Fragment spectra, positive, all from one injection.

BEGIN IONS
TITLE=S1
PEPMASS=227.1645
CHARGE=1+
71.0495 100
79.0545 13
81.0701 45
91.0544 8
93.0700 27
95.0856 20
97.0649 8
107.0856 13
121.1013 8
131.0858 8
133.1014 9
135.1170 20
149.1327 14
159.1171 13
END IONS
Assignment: Main product ions: 81.0701 C6H9+, 71.0495 C4H7O+. The ion is C13H23O3+. (p = 1.00). RT 10.7 min.

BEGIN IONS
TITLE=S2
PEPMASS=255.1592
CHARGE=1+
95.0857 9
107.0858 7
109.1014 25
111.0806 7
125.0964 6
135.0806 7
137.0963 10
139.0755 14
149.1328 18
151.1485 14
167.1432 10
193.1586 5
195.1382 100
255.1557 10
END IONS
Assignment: Assigned ions: 195.1382 C12H19O2+, 149.1328 C11H17+, 139.0755 C8H11O2+, 109.1014 C8H13+. Ion C14H23O4+, likely [M+H]+ of C14H22O4; structure open. (p = 0.90). RT 10.7 min.

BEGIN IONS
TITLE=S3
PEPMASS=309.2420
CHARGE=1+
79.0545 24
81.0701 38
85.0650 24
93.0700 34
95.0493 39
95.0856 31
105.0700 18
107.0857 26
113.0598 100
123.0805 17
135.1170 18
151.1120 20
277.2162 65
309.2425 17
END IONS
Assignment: Fragments: 277.2162 C18H29O2+, 95.0493 C6H7O+. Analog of FA 18:3;O; mass difference +14.0157, +CH2. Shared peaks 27, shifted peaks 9. That gives C19H32O3 ([M+H]+). The link is tentative. RT 10.7 min.

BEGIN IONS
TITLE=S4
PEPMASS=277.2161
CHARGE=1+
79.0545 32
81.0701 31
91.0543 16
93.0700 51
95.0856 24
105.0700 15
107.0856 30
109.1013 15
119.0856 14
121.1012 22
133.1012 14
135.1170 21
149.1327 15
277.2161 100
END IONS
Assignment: Fragments: 93.0700 C7H9+, 79.0545 C6H7+. The ion is C18H29O2+. (p = 1.00). RT 10.7 min.

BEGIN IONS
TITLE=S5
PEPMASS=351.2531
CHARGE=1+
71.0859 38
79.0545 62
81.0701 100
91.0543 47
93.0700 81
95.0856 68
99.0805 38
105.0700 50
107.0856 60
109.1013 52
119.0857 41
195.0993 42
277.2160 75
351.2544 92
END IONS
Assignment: Main product ions: 277.2160 C18H29O2+, 93.0700 C7H9+, 81.0701 C6H9+. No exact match. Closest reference: FA 18:3;O ([M+H]+ 295.2268), shifted by +56.0262 (+C3H4O). (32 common, 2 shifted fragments) Formula C21H34O4, [M+H]+. The formula is firmer than the structure. RT 10.7 min.

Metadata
Study organism: Solanum lycopersicum
Instrument: Q Exactive
Study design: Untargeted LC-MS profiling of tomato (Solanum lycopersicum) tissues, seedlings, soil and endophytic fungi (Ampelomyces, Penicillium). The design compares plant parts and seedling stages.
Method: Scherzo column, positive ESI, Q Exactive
Extract: methanol-water (1:1)
Data set: Tomato Endophyte Positive Mode
